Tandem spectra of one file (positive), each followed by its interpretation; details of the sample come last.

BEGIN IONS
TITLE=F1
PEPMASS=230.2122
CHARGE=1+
57.0708 12 C4H9+
58.0661 48 C3H8N+
62.0610 15 C2H8NO+
71.0864 6 C5H11+
72.0452 10 C3H6NO+
85.1019 6 C6H13+
86.0607 1
184.2066 10 C12H26N+ (loss of CH2O2)
202.2171 100 C12H28NO+ (loss of CO)
212.2014 36 C13H26NO+ (loss of H2O)
212.2376 5
230.2121 73 C13H28NO2+ precursor
END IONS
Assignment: Ion C13H28NO2+, likely [M+H]+ of C13H27NO2; structure open. RT = 14.4 min

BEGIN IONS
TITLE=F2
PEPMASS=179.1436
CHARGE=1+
67.0551 7 C5H7+
79.0550 7 C6H7+
81.0707 17 C6H9+ (loss of C6H10O)
91.0550 7 C7H7+ (loss of C5H12O)
93.0706 15 C7H9+ (loss of C5H10O)
95.0862 30 C7H11+ (loss of C5H8O)
97.0655 4 C6H9O+ (loss of C6H10)
105.0705 12 C8H9+ (loss of C4H10O)
107.0861 8 C8H11+ (loss of C4H8O)
109.1018 5 C8H13+ (loss of C4H6O)
119.0861 24 C9H11+ (loss of C3H8O)
121.1017 11 C9H13+ (loss of C3H6O)
123.0810 6 C8H11O+ (loss of C4H8)
133.1016 13 C10H13+ (loss of C2H6O)
135.1172 24 C10H15+ (loss of C2H4O)
137.1329 6 C10H17+ (loss of C2H2O)
161.1329 62 C12H17+ (loss of H2O)
179.1436 100 C12H19O+ precursor
END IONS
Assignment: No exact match. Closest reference: 10-Hydroxydecanoic acid, O=C(O)CCCCCCCCCO ([M+H-2H2O]+ 153.1274), shifted by +26.0157 (+C2H2). Ion formula C12H19O+. Probably C2H2 more (two carbons and a double bond); the site is not known. The link is tentative. RT = 13.9 min

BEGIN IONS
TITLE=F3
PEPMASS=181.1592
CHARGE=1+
55.0551 37 C4H7+
67.0551 15 C5H7+
69.0707 32 C5H9+
71.0500 12 C4H7O+
81.0706 41 C6H9+
83.0863 56 C6H11+ (loss of C6H10O)
93.0706 21 C7H9+ (loss of C5H12O)
95.0862 36 C7H11+ (loss of C5H10O)
97.0655 15 C6H9O+ (loss of C6H12)
97.1019 37 C7H13+ (loss of C5H8O)
98.9760 14
107.0861 40 C8H11+ (loss of C4H10O)
109.1017 17 C8H13+ (loss of C4H8O)
111.0810 16 C7H11O+ (loss of C5H10)
121.1017 30 C9H13+ (loss of C3H8O)
123.1174 12 C9H15+ (loss of C3H6O)
163.1485 100 C12H19+ (loss of H2O)
181.1592 94 C12H21O+ precursor
END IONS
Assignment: The ion is C12H21O+. RT = 14.5 min

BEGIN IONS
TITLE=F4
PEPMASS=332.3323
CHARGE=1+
58.0661 15 C3H8N+
91.0550 39 C7H7+
130.1597 2 C8H20N+
156.1794 3
194.0911 3
217.9935 5
232.0091 29
240.2693 27 C16H34N+ (loss of C7H8)
260.0696 4
277.8552 3
317.9922 11
327.9795 3
332.3321 100 C23H42N+ precursor
END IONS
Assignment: The ion is C23H42N+. Class: Benzene and substituted derivatives. RT = 14.2 min

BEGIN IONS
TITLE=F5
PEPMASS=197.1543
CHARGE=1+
55.0552 10 C4H7+
67.0551 26 C5H7+
69.0708 11 C5H9+
71.0864 11 C5H11+
81.0707 63 C6H9+
93.0706 14 C7H9+
95.0863 68 C7H11+
99.0811 9 C6H11O+ (loss of C6H10O)
105.0706 13 C8H9+ (loss of C4H12O2)
109.1018 11 C8H13+ (loss of C4H8O2)
119.0861 24 C9H11+ (loss of C3H10O2)
121.1018 12 C9H13+ (loss of C3H8O2)
133.1017 15 C10H13+ (loss of C2H8O2)
135.1173 19 C10H15+ (loss of C2H6O2)
137.1329 100 C10H17+ (loss of C2H4O2)
161.1330 69 C12H17+ (loss of 2 H2O)
179.1436 40 C12H19O+ (loss of H2O)
197.1543 24 C12H21O2+ precursor
END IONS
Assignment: The ion is C12H21O2+. RT = 13.9 min

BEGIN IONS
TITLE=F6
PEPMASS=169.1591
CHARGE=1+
55.0551 7 C4H7+
57.0709 2
67.0551 24 C5H7+
69.0708 25 C5H9+
70.0660 5
71.0500 2
71.0864 2
81.0707 65 C6H9+ (loss of C5H12O)
83.0863 11 C6H11+ (loss of C5H10O)
85.0654 2
95.0862 100 C7H11+ (loss of C4H10O)
99.0810 4 C6H11O+ (loss of C5H10)
109.1018 27 C8H13+ (loss of C3H8O)
141.0663 2
151.1487 10 C11H19+ (loss of H2O)
155.0296 4
169.1589 4 C11H21O+ precursor
END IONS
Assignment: The ion is C11H21O+. RT = 14.5 min

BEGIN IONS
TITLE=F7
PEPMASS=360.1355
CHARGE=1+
84.0452 7 C4H6NO+
91.0550 4
96.0451 23 C5H6NO+
98.0607 5 C5H8NO+
99.0449 4
109.0290 5 C6H5O2+
126.0555 35 C6H8NO2+
144.0659 100 C6H10NO3+
185.0716 33 C11H9N2O+
213.0664 31 C12H9N2O2+
223.0745 2
276.1962 9
294.2068 29
296.1186 2
314.1294 79 C20H16N3O+ (loss of CH2O2)
324.2180 4
342.2292 7
360.1353 31 C21H18N3O3+ precursor
END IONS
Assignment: The ion is C21H18N3O3+. Class: Carboxylic acids and derivatives. RT = 14.3 min

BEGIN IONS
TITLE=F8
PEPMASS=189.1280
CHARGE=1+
57.0708 2
91.0550 3
98.9761 2
105.0705 5 C8H9+ (loss of C5H8O)
107.0498 6 C7H7O+ (loss of C6H10)
119.0496 2
119.0859 2
121.0654 5 C8H9O+ (loss of C5H8)
133.0653 16 C9H9O+ (loss of C4H8)
133.1017 4 C10H13+ (loss of C3H4O)
146.0730 5
147.0809 8 C10H11O+ (loss of C3H6)
149.0965 3
161.0965 100 C11H13O+ (loss of C2H4)
189.1279 70 C13H17O+ precursor
END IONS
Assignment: The ion is C13H17O+. RT = 14.5 min

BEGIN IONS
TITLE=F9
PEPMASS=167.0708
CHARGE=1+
70.9815 2
79.0550 3
95.0498 24 C6H7O+ (loss of C3H4O2)
98.9760 3
102.9689 33
107.0498 100 C7H7O+ (loss of C2H4O2)
107.0864 2
120.9794 17
121.0293 2
121.0655 6 C8H9O+ (loss of CH2O2)
121.1020 2
131.1670 2
138.9895 10
139.0760 2
139.0873 2
139.1233 10
149.0602 3
167.0709 23 C9H11O3+ precursor
END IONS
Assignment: Ion C9H11O3+, likely [M+H]+ of C9H10O3; structure open. RT = 14.5 min.
Possible structures for C9H10O3 [M+H]+ (probability): 3-(4-hydroxyphenyl)propionic acid, O=C(O)CCc1ccc(O)cc1 (0.10); methyl 4-hydroxyphenylacetate, COC(=O)Cc1ccc(O)cc1 (0.04); something else (0.86)

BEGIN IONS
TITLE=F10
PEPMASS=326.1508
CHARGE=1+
70.0659 2
86.0972 1
167.0607 2
185.0714 32 C11H9N2O+
213.0664 29 C12H9N2O2+
224.0830 3
262.1348 3
280.1451 100 C17H18N3O+ (loss of CH2O2)
326.1505 52 C18H20N3O3+ precursor
END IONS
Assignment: Ion C18H20N3O3+, likely [M+H]+ of C18H19N3O3; structure open. RT = 14.5 min.
Possible structures for C18H19N3O3 [M+H]+ (probability): CCC(C)C(NC(=O)c1cc2c(cn1)[nH]c1ccccc12)C(=O)O (0.05); CC(C)CC(NC(=O)c1nccc2c1[nH]c1ccccc12)C(=O)O (in silico) (0.04); CC(C)CC(NC(=O)c1cc2c(cn1)[nH]c1ccccc12)C(=O)O (0.03); something else (0.88)

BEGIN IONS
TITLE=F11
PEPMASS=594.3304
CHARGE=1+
70.0660 60 C4H8N+
102.8758 2
109.0968 2
112.1448 2
184.1127 11 C13H14N+
213.1394 6 C14H17N2+
221.1291 10 C12H17N2O2+
229.1554 10 C11H21N2O3+
241.1343 36 C15H17N2O+
249.1240 36 C13H17N2O3+
269.1292 100 C16H17N2O2+
310.1919 50 C19H24N3O+
338.1870 34 C20H24N3O2+
366.1823 21 C21H24N3O3+
391.7442 3
576.3008 3
578.1210 3
END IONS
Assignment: Ion C32H44N5O6+, likely [M+H]+ of C32H43N5O6; structure open. RT = 14.5 min

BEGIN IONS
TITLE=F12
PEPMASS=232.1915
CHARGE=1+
51.9417 3
55.0553 4 C4H7+
58.0661 7
59.0694 5
67.0551 19 C5H7+
69.0708 5 C5H9+
71.0319 3
71.0866 4
81.0707 66 C6H9+
83.0864 6 C6H11+
86.0851 4
95.0862 68 C7H11+
119.0864 5 C9H11+
137.1330 100 C10H17+ (loss of C2H9NO3)
155.1434 80 C10H19O+ (loss of C2H7NO2)
161.1329 23 C12H17+ (loss of H9NO3)
179.1437 10 C12H19O+ (loss of 2 H2O + NH3)
193.9333 4
END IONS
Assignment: Ion C12H26NO3+, likely [M+NH4]+ of C12H22O3; structure open. RT = 14.0 min.
Possible structures for C12H22O3 [M+NH4]+ (probability): 9-oxodecyl acetate, CC(=O)CCCCCCCCOC(C)=O (0.14); something else (0.86)

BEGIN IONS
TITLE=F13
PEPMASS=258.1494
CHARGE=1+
69.0708 3 C5H9+
143.0734 12 C10H9N+•
144.0812 14 C10H10N+
156.0813 27 C11H10N+
170.0969 5 C12H12N+ (loss of C4H8O2)
171.1236 1
202.0868 3 C12H12NO2+ (loss of C4H8)
212.1440 42 C15H18N+ (loss of CH2O2)
230.1549 1
258.1495 100 C16H20NO2+ precursor
END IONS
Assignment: Ion C16H20NO2+, likely [M+H]+ of C16H19NO2; structure open. Class: Carboxylic acids and derivatives. RT = 14.4 min.
Possible structures for C16H19NO2 [M+H]+ (probability): 4-methyl-2-(naphthalen-2-ylamino)pentanoic acid, CC(C)CC(Nc1ccc2ccccc2c1)C(=O)O (0.16); something else (0.84)

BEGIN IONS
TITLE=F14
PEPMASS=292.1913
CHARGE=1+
57.0708 17 C4H9+
120.0450 1
120.0814 100 C8H10N+ phenylalanine immonium
127.1122 4 C8H15O+
131.0497 1 C9H7O+
149.0603 1 C9H9O2+
166.0867 63 C9H12NO2+
END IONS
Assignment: Neutral formula C17H25NO3 ([M+H]+); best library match Phe-C8:0, SMILES CCCCCCCC(=O)NC(Cc1ccccc1)C(=O)O. RT = 14.0 min

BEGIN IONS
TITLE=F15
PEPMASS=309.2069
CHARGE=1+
55.0187 7 C3H3O+
57.0708 17 C4H9+
83.0863 6 C6H11+
85.0292 89 C4H5O2+
87.0448 18 C4H7O2+
115.0396 92 C5H7O3+
133.1016 8 C10H13+
137.0965 5 C9H13O+
147.1171 2
161.0964 11 C11H13O+
165.0552 12 C9H9O3+
175.1124 36 C12H15O+
193.1229 15 C12H17O2+
203.1075 10
221.1179 100 C13H17O3+ (loss of C5H12O)
253.1443 23 C14H21O4+ (loss of C4H8)
277.1800 6 C17H25O3+ (loss of CH4O)
309.2063 17 C18H29O4+ precursor
END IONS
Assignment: The ion is C18H29O4+. RT = 14.1 min

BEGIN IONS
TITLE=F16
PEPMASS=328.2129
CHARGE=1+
78.0826 3
81.0707 8 C6H9+
84.0452 29 C4H6NO+
95.0863 16 C7H11+
97.0658 4
102.0556 30 C4H8NO2+
107.0861 6 C8H11+
120.8400 4
121.1019 15 C9H13+
126.1188 4
130.0504 77 C5H8NO3+
138.9318 5
148.0609 100 C5H10NO4+
163.1486 14 C12H19+
200.9473 4
263.7347 4
328.2128 28 C17H30NO5+ precursor
END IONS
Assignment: The ion is C17H30NO5+. Class: Carboxylic acids and derivatives. RT = 14.3 min

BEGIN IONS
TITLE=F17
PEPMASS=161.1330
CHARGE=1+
55.0552 2
67.0551 5 C5H7+ (loss of C7H10)
69.0707 3 C5H9+ (loss of C7H8)
79.0550 4 C6H7+ (loss of C6H10)
81.0706 9 C6H9+ (loss of C6H8)
91.0549 20 C7H7+ (loss of C5H10)
93.0706 6 C7H9+ (loss of C5H8)
95.0862 4 C7H11+ (loss of C5H6)
105.0705 30 C8H9+ (loss of C4H8)
107.0861 2
117.0705 2
119.0861 56 C9H11+ (loss of C3H6)
131.0859 1
133.1016 30 C10H13+ (loss of C2H4)
159.1174 1
161.1329 100 C12H17+ precursor
END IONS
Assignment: The ion is C12H17+. RT = 14.0 min

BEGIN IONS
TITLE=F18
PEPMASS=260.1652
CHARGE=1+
62.9826 2
94.0659 14 C6H8N+
111.0447 32 C6H7O2+
146.0606 5 C9H8NO+
158.0968 1
175.0632 2
186.0916 4 C12H12NO+ (loss of C4H10O)
204.1024 5 C12H14NO2+ (loss of C4H8)
260.1652 100 C16H22NO2+ precursor
END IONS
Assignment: Ion C16H22NO2+, likely [M+H]+ of C16H21NO2; structure open. Class: Benzene and substituted derivatives. RT = 14.0 min

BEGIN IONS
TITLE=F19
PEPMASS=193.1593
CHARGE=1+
67.0552 6 C5H7+
81.0707 19 C6H9+
91.0550 6 C7H7+
93.0705 18 C7H9+
95.0862 25 C7H11+ (loss of C6H10O)
105.0705 14 C8H9+ (loss of C5H12O)
107.0861 18 C8H11+ (loss of C5H10O)
109.1018 18 C8H13+ (loss of C5H8O)
119.0860 20 C9H11+ (loss of C4H10O)
121.1017 12 C9H13+ (loss of C4H8O)
123.0813 6 C8H11O+ (loss of C5H10)
133.1016 26 C10H13+ (loss of C3H8O)
135.1173 15 C10H15+ (loss of C3H6O)
137.0966 7 C9H13O+ (loss of C4H8)
147.1172 12 C11H15+ (loss of C2H6O)
149.1330 26 C11H17+ (loss of C2H4O)
175.1487 72 C13H19+ (loss of H2O)
193.1593 100 C13H21O+ precursor
END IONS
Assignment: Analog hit: 12-Hydroxy lauric acid | O=C(O)CCCCCCCCCCCO | [M+H-2H2O]+ | delta +12.0000 | +C. That gives C13H21O+. RT = 14.5 min

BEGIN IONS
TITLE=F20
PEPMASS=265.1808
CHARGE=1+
55.9640 1
57.0708 30 C4H9+
62.9193 1
69.0708 7 C5H9+
109.1018 1
112.0230 1
149.0961 2 C10H13O+
153.0552 4 C8H9O3+
163.1120 1 C11H15O+
167.0554 1
191.1068 2 C12H15O2+ (loss of C4H10O)
205.1597 1 C14H21O+ (loss of C2H4O2)
209.1178 17 C12H17O3+ (loss of C4H8)
265.1803 100 C16H25O3+ precursor
END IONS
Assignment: Ion C16H25O3+, likely [M+H]+ of C16H24O3; structure open. RT = 14.0 min

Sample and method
Sample origin: Pseudomonas frederiksbergensis
Instrument: Q Exactive
Preparation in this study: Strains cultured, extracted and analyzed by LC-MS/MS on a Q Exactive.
Sample: strain: OS210
Data set: Tiny Earth JGI strains Batch 1
